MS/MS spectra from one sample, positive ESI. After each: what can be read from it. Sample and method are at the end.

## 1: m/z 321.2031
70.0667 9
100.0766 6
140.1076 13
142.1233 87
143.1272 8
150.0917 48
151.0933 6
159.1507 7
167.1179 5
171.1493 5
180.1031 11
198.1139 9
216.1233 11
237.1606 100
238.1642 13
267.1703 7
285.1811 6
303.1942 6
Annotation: Likely formula C14H28N2O6 ([M+H]+, ion C14H29N2O6+). Class: Organooxygen compounds. Retention time: 0.4 min.
Peak formulas, by exact mass: 303.1942: C14H27N2O5+ loss of H2O | 285.1811: C14H25N2O4+ loss of 2 H2O | 237.1606: C13H21N2O2+ loss of CH8O4 | 216.1233: C10H18NO4+ | 171.1493: C9H19N2O+ | 167.1179: C9H15N2O+ | 159.1507: C8H19N2O+ | 150.0917: C9H12NO+ | 142.1233: C8H16NO+ | 140.1076: C8H14NO+ | 100.0766: C5H10NO+

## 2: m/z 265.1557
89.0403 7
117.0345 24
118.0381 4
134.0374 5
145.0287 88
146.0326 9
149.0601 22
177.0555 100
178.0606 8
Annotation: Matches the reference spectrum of Feruloylputrescine. Formula C14H20N2O3, ion [M+H]+, structure c1cc(O)c(OC)cc1C=CC(=O)NCCCCN. Belongs to Cinnamic acids and derivatives. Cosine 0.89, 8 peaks. Retention time: 2.0 min.
Peak formulas, by exact mass: 177.0555: C10H9O3+ feruloyl acylium | 149.0601: C9H9O2+ from *C=Cc1ccc(O)c(OC)c1 | 145.0287: C9H5O2+ | 117.0345: C8H5O+

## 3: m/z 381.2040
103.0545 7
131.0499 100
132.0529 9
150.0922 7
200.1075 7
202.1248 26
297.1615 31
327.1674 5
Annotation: Likely formula C19H28N2O6 ([M+H]+, ion C19H29N2O6+). Retention time: 3.2 min.
Candidates for C19H28N2O6 [M+H]+, with the chance of each: O=C(C=Cc1ccccc1)NCCCCNCC(=O)C(O)C(O)C(O)CO (in silico) (19%) | something else (81%)
Peak formulas, by exact mass: 297.1615: C18H21N2O2+ loss of CH8O4 | 200.1075: C13H14NO+ | 150.0922: C9H12NO+ | 131.0499: C9H7O+ | 103.0545: C8H7+

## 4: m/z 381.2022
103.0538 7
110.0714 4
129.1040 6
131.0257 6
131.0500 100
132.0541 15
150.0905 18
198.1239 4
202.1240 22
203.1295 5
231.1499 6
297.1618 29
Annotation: Likely formula C19H28N2O6 ([M+H]+, ion C19H29N2O6+). Retention time: 3.3 min.
Candidates for C19H28N2O6 [M+H]+, with the chance of each: O=C(C=Cc1ccccc1)NCCCCNCC(=O)C(O)C(O)C(O)CO (in silico) (19%) | something else (81%)
Peak formulas, by exact mass: 297.1618: C18H21N2O2+ loss of CH8O4 | 231.1499: C14H19N2O+ | 202.1240: C13H16NO+ | 131.0500: C9H7O+

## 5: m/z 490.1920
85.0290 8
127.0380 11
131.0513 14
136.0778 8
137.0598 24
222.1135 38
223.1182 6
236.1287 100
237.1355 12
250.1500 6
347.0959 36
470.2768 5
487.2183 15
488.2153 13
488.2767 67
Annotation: Composition C21H32NO12+; not identified further. Class: Cinnamic acids and derivatives. This ion alone may not settle the call. Retention time: 3.5 min.
Peak formulas, by exact mass: 237.1355: C10H21O6+ | 236.1287: C13H18NO3+ | 222.1135: C12H16NO3+ | 137.0598: C8H9O2+ | 85.0290: C4H5O2+

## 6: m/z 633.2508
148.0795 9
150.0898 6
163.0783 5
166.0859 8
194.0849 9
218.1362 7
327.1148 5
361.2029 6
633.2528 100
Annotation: Not annotated. Retention time: 4.1 min.

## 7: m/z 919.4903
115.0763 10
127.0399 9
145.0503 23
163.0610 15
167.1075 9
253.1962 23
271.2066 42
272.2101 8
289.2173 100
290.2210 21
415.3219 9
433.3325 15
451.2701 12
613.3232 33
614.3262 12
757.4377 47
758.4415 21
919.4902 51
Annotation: Composition C45H75O19+; not identified further. Class: Steroids and steroid derivatives. Retention time: 4.3 min.
Peak formulas, by exact mass: 919.4902: C45H75O19+ (precursor) | 757.4377: C39H65O14+ | 613.3232: C31H49O12+ | 451.2701: C25H39O7+ | 433.3325: C27H45O4+ | 415.3219: C27H43O3+ | 289.2173: C19H29O2+ | 271.2066: C19H27O+ | 253.1962: C19H25+ | 167.1075: C10H15O2+ | 163.0610: C6H11O5+ | 145.0503: C6H9O4+ | 127.0399: C6H7O3+ | 115.0763: C6H11O2+

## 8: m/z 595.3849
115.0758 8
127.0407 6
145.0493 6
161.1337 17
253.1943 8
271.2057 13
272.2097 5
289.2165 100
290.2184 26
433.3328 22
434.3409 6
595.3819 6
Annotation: Likely formula C33H54O9 ([M+H]+, ion C33H55O9+). Class: Steroids and steroid derivatives. Retention time: 4.3 min.
Peak formulas, by exact mass: 595.3819: C33H55O9+ (precursor) | 433.3328: C27H45O4+ | 289.2165: C19H29O2+ | 161.1337: C12H17+ | 115.0758: C6H11O2+

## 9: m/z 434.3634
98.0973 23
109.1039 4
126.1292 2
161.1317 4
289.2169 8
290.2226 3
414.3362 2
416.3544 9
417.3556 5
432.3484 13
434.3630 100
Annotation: Likely formula C27H47NO3 ([M+H]+, ion C27H48NO3+). Class: Steroids and steroid derivatives. Retention time: 4.6 min.
Candidates for C27H47NO3 [M+H]+, with the chance of each: CC1CCC(C(C)C2C(O)CC3C4C(O)CC5CC(O)CCC5(C)C4CCC32C)NC1 (12%) | CC1CCC(C(C)C2C(O)CC3C4CCC5CC(O)CCC5(C)C4C(O)CC32C)NC1 (5%) | CC1CCC(C(C)C2C(O)CC3C4CC(O)C5CC(O)CCC5(C)C4CCC32C)NC1 (in silico) (4%) | something else (79%)
Peak formulas, by exact mass: 434.3630: C27H48NO3+ (precursor) | 416.3544: C27H46NO2+ loss of H2O | 289.2169: C19H29O2+ | 126.1292: C8H16N+ | 98.0973: C6H12N+

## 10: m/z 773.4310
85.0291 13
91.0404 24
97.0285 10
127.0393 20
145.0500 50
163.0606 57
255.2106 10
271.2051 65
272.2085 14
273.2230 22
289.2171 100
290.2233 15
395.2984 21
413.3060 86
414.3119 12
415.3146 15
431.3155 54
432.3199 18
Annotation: Composition C39H65O15+; not identified further. Retention time: 5.3 min.
Peak formulas, by exact mass: 413.3060: C27H41O3+ | 395.2984: C27H39O2+ | 289.2171: C19H29O2+ | 273.2230: C19H29O+ | 163.0606: C6H11O5+ | 145.0500: C6H9O4+ | 127.0393: C6H7O3+ | 97.0285: C5H5O2+ | 91.0404: C3H7O3+ | 85.0291: C4H5O2+

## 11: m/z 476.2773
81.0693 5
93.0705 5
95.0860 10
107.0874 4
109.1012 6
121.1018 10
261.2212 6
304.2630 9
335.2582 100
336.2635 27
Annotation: lysophosphatidylethanolamine; LPE 18:3; C23H42NO7P; [M+H]+. Double-bond position and branching are not determined. Retention time: 6.4 min.
Peak formulas, by exact mass: 335.2582: C21H35O3+ | 121.1018: C9H13+ | 109.1012: C8H13+ | 95.0860: C7H11+ | 93.0705: C7H9+

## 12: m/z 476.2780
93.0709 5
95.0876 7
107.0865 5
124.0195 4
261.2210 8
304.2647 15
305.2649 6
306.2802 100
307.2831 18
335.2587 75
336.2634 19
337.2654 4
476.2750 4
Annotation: Lipid: LPE 18:3 (C23H42NO7P, [M+H]+). Retention time: 6.5 min.
Peak formulas, by exact mass: 476.2750: C23H43NO7P+ (precursor) | 335.2587: C21H35O3+ | 306.2802: C20H36NO+ | 304.2647: C20H34NO+ | 107.0865: C8H11+ | 93.0709: C7H9+

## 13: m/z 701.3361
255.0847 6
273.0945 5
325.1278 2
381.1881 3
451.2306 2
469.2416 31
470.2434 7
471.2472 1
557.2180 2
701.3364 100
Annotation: Unassigned. Retention time: 7.0 min.

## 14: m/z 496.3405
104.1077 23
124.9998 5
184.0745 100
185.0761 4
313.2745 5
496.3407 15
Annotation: LPC 16:0, C24H50NO7P, [M+H]+; lysophosphatidylcholine by its class-specific fragments. Retention time: 7.0 min.
Peak formulas, by exact mass: 496.3407: C24H51NO7P+ (precursor) | 313.2745: C19H37O3+ | 184.0745: C5H15NO4P+ | 124.9998: C2H6O4P+ | 104.1077: C5H14NO+

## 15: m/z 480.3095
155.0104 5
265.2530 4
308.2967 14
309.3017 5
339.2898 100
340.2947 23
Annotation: LPE 18:1, C23H46NO7P, [M+H]+; lysophosphatidylethanolamine by its class-specific fragments. Retention time: 7.1 min.
Peak formulas, by exact mass: 339.2898: C21H39O3+ | 308.2967: C20H38NO+ | 265.2530: C18H33O+ | 155.0104: C3H8O5P+

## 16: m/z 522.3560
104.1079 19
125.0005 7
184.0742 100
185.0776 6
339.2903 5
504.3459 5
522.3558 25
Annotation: Level 3: LPC 18:1 | C26H52NO7P | [M+H]+. Retention time: 7.2 min.
Peak formulas, by exact mass: 522.3558: C26H53NO7P+ (precursor) | 504.3459: C26H51NO6P+ loss of H2O | 339.2903: C21H39O3+ | 184.0742: C5H15NO4P+ | 125.0005: C2H6O4P+ | 104.1079: C5H14NO+

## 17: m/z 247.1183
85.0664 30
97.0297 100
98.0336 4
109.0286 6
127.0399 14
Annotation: Composition C11H19O6+; not identified further. Retention time: 8.0 min.
Peak formulas, by exact mass: 127.0399: C6H7O3+ | 109.0286: C6H5O2+ | 97.0297: C5H5O2+

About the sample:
Source given for the study: food metagenome
MS platform: maXis
Extract: ethanol-water (19:1)
Method: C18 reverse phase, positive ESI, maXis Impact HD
Material: Physalis dried
Food source: plant
Project: GFOP - Food - Italy - Italy plate2
Keywords: food, Italy
